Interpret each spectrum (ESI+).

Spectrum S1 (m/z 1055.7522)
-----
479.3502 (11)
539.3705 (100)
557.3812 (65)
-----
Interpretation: Not annotated. RT 19.4 min.

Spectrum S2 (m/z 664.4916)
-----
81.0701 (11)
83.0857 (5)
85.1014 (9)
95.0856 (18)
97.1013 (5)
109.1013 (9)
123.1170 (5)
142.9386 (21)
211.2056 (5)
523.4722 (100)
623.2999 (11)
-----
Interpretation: phosphatidylethanolamine; PE 30:0; C35H70NO8P; [M+H]+. RT 19.2 min.
Fragment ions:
81.0701 C6H9+
83.0857 C6H11+
85.1014 C6H13+
95.0856 C7H11+
97.1013 C7H13+
109.1013 C8H13+
123.1170 C9H15+
211.2056 C14H27O+
523.4722 C33H63O4+ loss of C2H8NO4P

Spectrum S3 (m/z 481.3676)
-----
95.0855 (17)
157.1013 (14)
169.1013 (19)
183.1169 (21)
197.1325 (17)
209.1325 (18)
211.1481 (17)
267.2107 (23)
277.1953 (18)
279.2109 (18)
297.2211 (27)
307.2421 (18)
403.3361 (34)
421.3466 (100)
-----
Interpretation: Ion formula C32H49O3+; adduct and structure open. (p = 1.00). RT 19.5 min.
Fragment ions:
95.0855 C7H11+
157.1013 C12H13+
169.1013 C13H13+
183.1169 C14H15+
197.1325 C15H17+
209.1325 C16H17+
211.1481 C16H19+
267.2107 C20H27+
277.1953 C21H25+
279.2109 C21H27+
297.2211 C21H29O+ loss of C11H20O2
307.2421 C23H31+ loss of C9H18O3
403.3361 C30H43+ loss of C2H6O3
421.3466 C30H45O+ loss of C2H4O2

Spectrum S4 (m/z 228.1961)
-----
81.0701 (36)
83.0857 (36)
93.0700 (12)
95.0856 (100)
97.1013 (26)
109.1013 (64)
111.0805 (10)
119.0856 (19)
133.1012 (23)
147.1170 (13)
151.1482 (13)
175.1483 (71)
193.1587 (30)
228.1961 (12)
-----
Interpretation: Ion formula C13H26NO2+; adduct and structure open. Likely class: Fatty Acyls. (p = 1.00). RT 19.5 min.
Fragment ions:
81.0701 C6H9+ loss of C7H17NO2
83.0857 C6H11+ loss of C7H15NO2
93.0700 C7H9+ loss of C6H17NO2
95.0856 C7H11+ loss of C6H15NO2
97.1013 C7H13+ loss of C6H13NO2
109.1013 C8H13+ loss of C5H13NO2
111.0805 C7H11O+ loss of C6H15NO
119.0856 C9H11+ loss of C4H15NO2
133.1012 C10H13+ loss of C3H13NO2
147.1170 C11H15+ loss of C2H11NO2
151.1482 C11H19+ loss of C2H7NO2
175.1483 C13H19+ loss of 2 H2O + NH3
193.1587 C13H21O+ loss of H2O + NH3
228.1961 precursor

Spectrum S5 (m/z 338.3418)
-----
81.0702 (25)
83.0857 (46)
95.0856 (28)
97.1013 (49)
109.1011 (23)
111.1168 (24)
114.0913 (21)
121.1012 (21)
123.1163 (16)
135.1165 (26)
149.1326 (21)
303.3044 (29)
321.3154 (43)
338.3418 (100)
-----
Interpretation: Ion formula C22H44NO+; adduct and structure open. Likely class: Fatty Acyls. (p = 1.00). RT 19.6 min.
Fragment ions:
81.0702 C6H9+
83.0857 C6H11+
95.0856 C7H11+
97.1013 C7H13+
109.1011 C8H13+
111.1168 C8H15+
114.0913 C6H12NO+
121.1012 C9H13+
123.1163 C9H15+
135.1165 C10H15+
149.1326 C11H17+ loss of C11H27NO
303.3044 C22H39+ loss of H2O + NH3
321.3154 C22H41O+ loss of NH3
338.3418 precursor

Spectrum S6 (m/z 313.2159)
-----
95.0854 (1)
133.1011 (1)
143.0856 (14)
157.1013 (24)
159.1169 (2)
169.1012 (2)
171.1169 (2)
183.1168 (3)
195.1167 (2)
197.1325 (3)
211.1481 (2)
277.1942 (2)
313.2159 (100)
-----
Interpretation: Ion formula C21H29O2+; adduct and structure open. (p = 0.95). RT 19.4 min.
Fragment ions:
95.0854 C7H11+
133.1011 C10H13+ loss of C11H16O2
143.0856 C11H11+ loss of C10H18O2
157.1013 C12H13+ loss of C9H16O2
159.1169 C12H15+ loss of C9H14O2
169.1012 C13H13+ loss of C8H16O2
171.1169 C13H15+ loss of C8H14O2
183.1168 C14H15+ loss of C7H14O2
195.1167 C15H15+ loss of C6H14O2
197.1325 C15H17+ loss of C6H12O2
211.1481 C16H19+ loss of C5H10O2
277.1942 C21H25+ loss of 2 H2O
313.2159 precursor
Chance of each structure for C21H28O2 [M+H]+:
Tibolone, C#CC1(O)CCC2C3C(C)CC4=C(CCC(=O)C4)C3CCC21C, p=24%
C#CC1(O)CCC2C3CC=C4CC(O)C=CC4(C)C3CCC21C, p=18%
CC(=O)C1CCC2c3cc4c(c(C)c3CCC12C)CC(O)CC4, p=4%
something else, p=54%

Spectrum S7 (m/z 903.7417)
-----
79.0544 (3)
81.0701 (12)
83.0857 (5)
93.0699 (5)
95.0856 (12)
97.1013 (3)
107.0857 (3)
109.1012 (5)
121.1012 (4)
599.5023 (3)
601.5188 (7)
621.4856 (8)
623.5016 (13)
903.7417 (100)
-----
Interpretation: Likely formula C57H100O6 ([M+Na]+, ion C57H100NaO6+). Likely class: Glycerolipids. (p = 0.98). RT 19.9 min.
Fragment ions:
79.0544 C6H7+
81.0701 C6H9+
83.0857 C6H11+
93.0699 C7H9+
95.0856 C7H11+
97.1013 C7H13+
107.0857 C8H11+
109.1012 C8H13+
121.1012 C9H13+
621.4856 C39H66NaO4+
903.7417 precursor

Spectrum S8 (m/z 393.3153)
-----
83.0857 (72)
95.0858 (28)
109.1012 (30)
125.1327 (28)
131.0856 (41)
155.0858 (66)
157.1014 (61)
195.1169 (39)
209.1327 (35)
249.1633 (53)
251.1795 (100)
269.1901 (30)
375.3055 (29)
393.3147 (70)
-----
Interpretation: Ion formula C28H41O+; adduct and structure open. (p = 1.00). RT 19.8 min.
Fragment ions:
83.0857 C6H11+
95.0858 C7H11+
109.1012 C8H13+
125.1327 C9H17+
131.0856 C10H11+
155.0858 C12H11+
157.1014 C12H13+
195.1169 C15H15+ loss of C13H26O
209.1327 C16H17+ loss of C12H24O
249.1633 C19H21+ loss of C9H20O
251.1795 C19H23+ loss of C9H18O
269.1901 C19H25O+ loss of C9H16
375.3055 C28H39+ loss of H2O
393.3147 precursor

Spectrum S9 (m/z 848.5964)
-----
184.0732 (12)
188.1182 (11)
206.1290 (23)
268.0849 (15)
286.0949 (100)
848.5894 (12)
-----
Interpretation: No annotation. RT 19.4 min.

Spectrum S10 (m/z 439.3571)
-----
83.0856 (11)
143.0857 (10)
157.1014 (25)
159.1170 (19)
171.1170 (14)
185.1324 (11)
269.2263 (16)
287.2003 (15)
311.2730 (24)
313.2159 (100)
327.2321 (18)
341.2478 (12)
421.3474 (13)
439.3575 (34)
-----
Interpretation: Ion formula C30H47O2+; adduct and structure open. (p = 0.97). RT 19.5 min.
Fragment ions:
83.0856 C6H11+
143.0857 C11H11+
157.1014 C12H13+
159.1170 C12H15+
171.1170 C13H15+
185.1324 C14H17+
269.2263 C20H29+ loss of C10H18O2
287.2003 C19H27O2+ loss of C11H20
311.2730 C23H35+ loss of C7H12O2
313.2159 C21H29O2+ loss of C9H18
327.2321 C22H31O2+ loss of C8H16
341.2478 C23H33O2+ loss of C7H14
421.3474 C30H45O+ loss of H2O
439.3575 precursor

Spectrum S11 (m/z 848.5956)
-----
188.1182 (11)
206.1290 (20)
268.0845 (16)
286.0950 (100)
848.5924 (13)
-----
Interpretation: Not annotated. RT 19.7 min.

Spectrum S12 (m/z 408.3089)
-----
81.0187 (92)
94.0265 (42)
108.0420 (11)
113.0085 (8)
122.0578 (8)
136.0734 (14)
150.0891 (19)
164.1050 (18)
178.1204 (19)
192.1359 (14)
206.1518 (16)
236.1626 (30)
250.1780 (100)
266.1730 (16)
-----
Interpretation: Not annotated. RT 19.5 min.

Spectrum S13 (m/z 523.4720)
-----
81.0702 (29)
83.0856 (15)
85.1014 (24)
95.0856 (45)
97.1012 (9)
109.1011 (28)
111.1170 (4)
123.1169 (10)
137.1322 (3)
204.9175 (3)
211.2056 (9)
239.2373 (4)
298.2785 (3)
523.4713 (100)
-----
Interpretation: Ion formula probably C33H63O4+. (p = 0.66). RT 19.7 min.
Fragment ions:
81.0702 C6H9+
83.0856 C6H11+
85.1014 C6H13+
95.0856 C7H11+
97.1012 C7H13+
109.1011 C8H13+
111.1170 C8H15+
123.1169 C9H15+
137.1322 C10H17+
211.2056 C14H27O+
239.2373 C16H31O+
523.4713 precursor

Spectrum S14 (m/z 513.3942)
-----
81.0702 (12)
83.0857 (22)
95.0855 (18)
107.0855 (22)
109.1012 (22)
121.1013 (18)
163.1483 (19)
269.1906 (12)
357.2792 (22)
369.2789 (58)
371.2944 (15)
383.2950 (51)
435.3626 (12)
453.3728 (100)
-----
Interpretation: Ion formula C33H53O4+; adduct and structure open. (p = 0.99). RT 19.9 min.
Fragment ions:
81.0702 C6H9+
83.0857 C6H11+
95.0855 C7H11+
107.0855 C8H11+
109.1012 C8H13+
121.1013 C9H13+
163.1483 C12H19+
269.1906 C19H25O+
357.2792 C24H37O2+ loss of C9H16O2
369.2789 C25H37O2+ loss of C8H16O2
371.2944 C25H39O2+ loss of C8H14O2
383.2950 C26H39O2+ loss of C7H14O2
435.3626 C31H47O+ loss of C2H6O3
453.3728 C31H49O2+ loss of C2H4O2

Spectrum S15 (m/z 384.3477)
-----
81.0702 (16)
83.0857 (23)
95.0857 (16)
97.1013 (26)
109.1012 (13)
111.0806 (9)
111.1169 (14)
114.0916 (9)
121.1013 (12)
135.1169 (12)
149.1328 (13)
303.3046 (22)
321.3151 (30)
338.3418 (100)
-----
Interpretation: Likely formula C23H45NO3 ([M+H]+, ion C23H46NO3+). (p = 0.98). RT 19.6 min.
Fragment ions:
81.0702 C6H9+
83.0857 C6H11+
95.0857 C7H11+
97.1013 C7H13+
109.1012 C8H13+
111.0806 C7H11O+
111.1169 C8H15+
114.0916 C6H12NO+
121.1013 C9H13+
135.1169 C10H15+
149.1328 C11H17+
303.3046 C22H39+ loss of CH7NO3
321.3151 C22H41O+ loss of CH5NO2
338.3418 C22H44NO+ loss of CH2O2
Chance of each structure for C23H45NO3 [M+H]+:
23-amino-23-oxotricosanoic acid, NC(=O)CCCCCCCCCCCCCCCCCCCCCC(=O)O, p=14%
something else, p=86%

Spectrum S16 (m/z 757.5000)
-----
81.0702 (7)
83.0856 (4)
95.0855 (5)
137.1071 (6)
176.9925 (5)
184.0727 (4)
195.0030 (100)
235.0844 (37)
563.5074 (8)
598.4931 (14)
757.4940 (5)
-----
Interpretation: Likely formula C39H75O10P ([M+Na]+, ion C39H75NaO10P+). Likely class: Glycerophospholipids. (p = 0.93). RT 19.6 min.
Fragment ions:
81.0702 C6H9+
83.0856 C6H11+
95.0855 C7H11+
176.9925 C3H7NaO5P+
195.0030 C3H9NaO6P+
757.4940 precursor

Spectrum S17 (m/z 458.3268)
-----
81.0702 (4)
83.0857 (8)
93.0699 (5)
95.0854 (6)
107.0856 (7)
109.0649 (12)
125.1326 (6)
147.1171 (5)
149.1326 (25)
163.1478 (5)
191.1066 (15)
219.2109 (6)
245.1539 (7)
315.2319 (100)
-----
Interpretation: Ion formula C28H44NO4+; adduct and structure open. (p = 0.97). RT 19.4 min.
Fragment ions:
81.0702 C6H9+
83.0857 C6H11+
93.0699 C7H9+
95.0854 C7H11+
107.0856 C8H11+
109.0649 C7H9O+
125.1326 C9H17+
147.1171 C11H15+
149.1326 C11H17+
163.1478 C12H19+
191.1066 C12H15O2+
219.2109 C16H27+
245.1539 C16H21O2+
315.2319 C21H31O2+ loss of C7H13NO2

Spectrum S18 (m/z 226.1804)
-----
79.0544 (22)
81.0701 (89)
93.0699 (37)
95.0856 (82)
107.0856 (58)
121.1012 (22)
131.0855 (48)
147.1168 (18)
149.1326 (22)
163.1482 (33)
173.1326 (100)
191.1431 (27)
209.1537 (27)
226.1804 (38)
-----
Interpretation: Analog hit: Brassylic acid | O=C(O)CCCCCCCCCCCC(=O)O | [M+H-H2O]+ | delta -0.9840 | +HN -O. That gives C13H24NO2+. Reads as O replaced by NH (such as acid to amide). The formula is firmer than the structure. RT 19.3 min.
Fragment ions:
79.0544 C6H7+ loss of C7H17NO2
81.0701 C6H9+ loss of C7H15NO2
93.0699 C7H9+ loss of C6H15NO2
95.0856 C7H11+ loss of C6H13NO2
107.0856 C8H11+ loss of C5H13NO2
121.1012 C9H13+ loss of C4H11NO2
131.0855 C10H11+ loss of C3H13NO2
147.1168 C11H15+ loss of C2H9NO2
149.1326 C11H17+ loss of C2H7NO2
163.1482 C12H19+ loss of CH5NO2
173.1326 C13H17+ loss of 2 H2O + NH3
191.1431 C13H19O+ loss of H2O + NH3
209.1537 C13H21O2+ loss of NH3
226.1804 precursor

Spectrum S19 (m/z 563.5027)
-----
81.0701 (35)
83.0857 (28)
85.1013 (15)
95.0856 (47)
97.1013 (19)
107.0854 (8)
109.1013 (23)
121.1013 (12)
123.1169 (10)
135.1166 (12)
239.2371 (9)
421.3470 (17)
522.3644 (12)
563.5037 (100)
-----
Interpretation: Likely formula C36H68O5 ([M+H-H2O]+, ion C36H67O4+). Likely class: Glycerolipids. (p = 0.92). RT 19.8 min.
Fragment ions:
81.0701 C6H9+
83.0857 C6H11+
85.1013 C6H13+
95.0856 C7H11+
97.1013 C7H13+
107.0854 C8H11+
109.1013 C8H13+
121.1013 C9H13+
123.1169 C9H15+
135.1166 C10H15+
239.2371 C16H31O+
563.5037 precursor

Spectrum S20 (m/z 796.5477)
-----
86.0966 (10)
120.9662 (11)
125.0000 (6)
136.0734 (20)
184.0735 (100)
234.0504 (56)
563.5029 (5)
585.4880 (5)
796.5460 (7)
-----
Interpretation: Ion formula C42H80NNaO9P+; adduct and structure open. Another ion of the same compound would help confirm this. (p = 0.93). RT 19.3 min.
Fragment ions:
86.0966 C5H12N+
136.0734 C6H11NNaO+
234.0504 C6H14NNaO5P+
796.5460 precursor

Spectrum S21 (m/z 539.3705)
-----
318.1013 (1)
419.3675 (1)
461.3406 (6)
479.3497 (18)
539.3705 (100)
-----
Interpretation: Ion formula C32H52NaO5+; adduct and structure open. (p = 0.95). RT 19.4 min.
Fragment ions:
419.3675 C31H47+ loss of CH5NaO5
479.3497 C30H48NaO3+ loss of C2H4O2
539.3705 precursor

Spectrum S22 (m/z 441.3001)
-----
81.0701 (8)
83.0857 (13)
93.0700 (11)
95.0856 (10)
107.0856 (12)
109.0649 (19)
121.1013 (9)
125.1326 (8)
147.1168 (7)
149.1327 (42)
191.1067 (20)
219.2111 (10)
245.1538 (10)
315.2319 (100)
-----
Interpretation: Ion formula probably C28H41O4+. (p = 0.88). RT 19.3 min.
Fragment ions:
81.0701 C6H9+
83.0857 C6H11+
93.0700 C7H9+
95.0856 C7H11+
107.0856 C8H11+
109.0649 C7H9O+
121.1013 C9H13+
125.1326 C9H17+
147.1168 C11H15+
149.1327 C11H17+
191.1067 C12H15O2+
219.2111 C16H27+
245.1538 C16H21O2+ loss of C12H20O2
315.2319 C21H31O2+ loss of C7H10O2

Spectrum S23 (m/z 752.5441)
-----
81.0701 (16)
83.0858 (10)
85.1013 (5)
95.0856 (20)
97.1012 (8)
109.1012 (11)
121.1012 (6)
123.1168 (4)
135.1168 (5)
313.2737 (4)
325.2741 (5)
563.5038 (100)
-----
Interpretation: Lipid: PG 33:1 (C39H75O10P, [M+NH4]+). RT 19.8 min.
Fragment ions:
81.0701 C6H9+
83.0858 C6H11+
85.1013 C6H13+
95.0856 C7H11+
97.1012 C7H13+
109.1012 C8H13+
121.1012 C9H13+
123.1168 C9H15+
135.1168 C10H15+
313.2737 C19H37O3+
325.2741 C20H37O3+
563.5038 C36H67O4+ loss of C3H12NO6P

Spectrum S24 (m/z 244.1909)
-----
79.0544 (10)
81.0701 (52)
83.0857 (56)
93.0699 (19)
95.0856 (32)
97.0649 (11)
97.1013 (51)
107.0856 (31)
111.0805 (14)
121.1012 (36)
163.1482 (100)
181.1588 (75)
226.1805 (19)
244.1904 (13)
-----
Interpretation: Ion formula C13H26NO3+; adduct and structure open. (p = 1.00). RT 19.5 min.
Fragment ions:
79.0544 C6H7+ loss of C7H19NO3
81.0701 C6H9+ loss of C7H17NO3
83.0857 C6H11+ loss of C7H15NO3
93.0699 C7H9+ loss of C6H17NO3
95.0856 C7H11+ loss of C6H15NO3
97.0649 C6H9O+ loss of C7H17NO2
97.1013 C7H13+ loss of C6H13NO3
107.0856 C8H11+ loss of C5H15NO3
111.0805 C7H11O+ loss of C6H15NO2
121.1012 C9H13+ loss of C4H13NO3
163.1482 C12H19+ loss of CH7NO3
181.1588 C12H21O+ loss of CH5NO2
226.1805 C13H24NO2+ loss of H2O
244.1904 precursor

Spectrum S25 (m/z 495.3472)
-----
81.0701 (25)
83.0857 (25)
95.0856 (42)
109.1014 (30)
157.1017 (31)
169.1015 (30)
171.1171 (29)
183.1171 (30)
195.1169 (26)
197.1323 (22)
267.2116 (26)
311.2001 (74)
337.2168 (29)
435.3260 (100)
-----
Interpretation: Ion formula C32H47O4+; adduct and structure open. (p = 0.98). RT 19.4 min.
Fragment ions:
81.0701 C6H9+
83.0857 C6H11+
95.0856 C7H11+
109.1014 C8H13+
157.1017 C12H13+
169.1015 C13H13+
171.1171 C13H15+
183.1171 C14H15+
195.1169 C15H15+
197.1323 C15H17+
267.2116 C20H27+
311.2001 C21H27O2+ loss of C11H20O2
337.2168 C23H29O2+ loss of C9H18O2
435.3260 C30H43O2+ loss of C2H4O2
Chance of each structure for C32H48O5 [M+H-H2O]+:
Ganoderic Acid X, CC(=O)OC1CC(C(C)CCC=C(C)C(=O)O)C2(C)CC=C3C(=CCC4C3(C)CCC(O)C4(C)C)C12C, p=9%
Ganoderic acid Mf, CC(=O)OC1CCC2(C)C3=CCC4(C)C(C(C)CCC=C(C)C(=O)O)CC(O)C4(C)C3=CCC2C1(C)C, p=5%
something else, p=86%

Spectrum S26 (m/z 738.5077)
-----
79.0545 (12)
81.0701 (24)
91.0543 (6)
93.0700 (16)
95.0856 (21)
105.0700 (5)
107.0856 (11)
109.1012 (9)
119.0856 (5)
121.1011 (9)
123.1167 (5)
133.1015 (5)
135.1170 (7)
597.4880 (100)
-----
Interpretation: PE 36:5, C41H72NO8P, [M+H]+; phosphatidylethanolamine by its class-specific fragments. RT 19.5 min.
Fragment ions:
79.0545 C6H7+
81.0701 C6H9+
91.0543 C7H7+
93.0700 C7H9+
95.0856 C7H11+
105.0700 C8H9+
107.0856 C8H11+
109.1012 C8H13+
119.0856 C9H11+
121.1011 C9H13+
123.1167 C9H15+
133.1015 C10H13+
135.1170 C10H15+
597.4880 C39H65O4+ loss of C2H8NO4P

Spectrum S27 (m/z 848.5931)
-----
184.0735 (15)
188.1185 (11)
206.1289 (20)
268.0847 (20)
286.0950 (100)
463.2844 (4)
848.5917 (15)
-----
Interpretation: Unassigned. RT 19.3 min.

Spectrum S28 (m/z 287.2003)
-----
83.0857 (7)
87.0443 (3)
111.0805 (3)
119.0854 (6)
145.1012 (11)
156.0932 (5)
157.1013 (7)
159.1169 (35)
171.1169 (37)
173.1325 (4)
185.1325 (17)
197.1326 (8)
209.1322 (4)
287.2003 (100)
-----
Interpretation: Ion formula C19H27O2+; adduct and structure open. (p = 0.99). RT 19.4 min.
Fragment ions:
83.0857 C6H11+
87.0443 C4H7O2+
111.0805 C7H11O+ loss of C12H16O
119.0854 C9H11+ loss of C10H16O2
145.1012 C11H13+ loss of C8H14O2
156.0932 C12H12+•
157.1013 C12H13+ loss of C7H14O2
159.1169 C12H15+ loss of C7H12O2
171.1169 C13H15+ loss of C6H12O2
173.1325 C13H17+ loss of C6H10O2
185.1325 C14H17+ loss of C5H10O2
197.1326 C15H17+ loss of C4H10O2
209.1322 C16H17+ loss of C3H10O2
287.2003 precursor

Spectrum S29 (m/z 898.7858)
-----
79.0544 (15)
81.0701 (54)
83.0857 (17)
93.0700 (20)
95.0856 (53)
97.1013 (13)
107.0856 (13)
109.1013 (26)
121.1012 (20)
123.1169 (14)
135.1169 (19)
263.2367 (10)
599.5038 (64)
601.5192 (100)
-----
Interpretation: Level 3: TG 54:5 | C57H100O6 | [M+NH4]+. RT 19.2 min.
Fragment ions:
79.0544 C6H7+
81.0701 C6H9+
83.0857 C6H11+
93.0700 C7H9+
95.0856 C7H11+
97.1013 C7H13+
107.0856 C8H11+
109.1013 C8H13+
121.1012 C9H13+
123.1169 C9H15+
135.1169 C10H15+
263.2367 C18H31O+
599.5038 C39H67O4+
601.5192 C39H69O4+

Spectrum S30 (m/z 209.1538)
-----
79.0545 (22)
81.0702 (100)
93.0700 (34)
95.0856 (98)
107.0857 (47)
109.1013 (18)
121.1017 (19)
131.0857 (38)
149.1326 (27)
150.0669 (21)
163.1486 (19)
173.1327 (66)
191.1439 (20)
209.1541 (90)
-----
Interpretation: Ion formula C13H21O2+; adduct and structure open. (p = 1.00). RT 19.4 min.
Fragment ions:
79.0545 C6H7+ loss of C7H14O2
81.0702 C6H9+ loss of C7H12O2
93.0700 C7H9+ loss of C6H12O2
95.0856 C7H11+ loss of C6H10O2
107.0857 C8H11+ loss of C5H10O2
109.1013 C8H13+ loss of C5H8O2
121.1017 C9H13+ loss of C4H8O2
131.0857 C10H11+ loss of C3H10O2
149.1326 C11H17+ loss of C2H4O2
163.1486 C12H19+ loss of CH2O2
173.1327 C13H17+ loss of 2 H2O
191.1439 C13H19O+ loss of H2O
209.1541 precursor

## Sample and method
Source: Fusarium culmorum
Instrument: Q-Exactive
Preparation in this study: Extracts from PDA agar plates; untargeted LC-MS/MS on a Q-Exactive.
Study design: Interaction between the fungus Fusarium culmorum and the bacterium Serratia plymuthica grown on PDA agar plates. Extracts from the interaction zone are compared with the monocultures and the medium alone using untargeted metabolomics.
Medium: PDA agar
Treatment: monoculture
Title: Fusarium - Serratia Interaction
Accession: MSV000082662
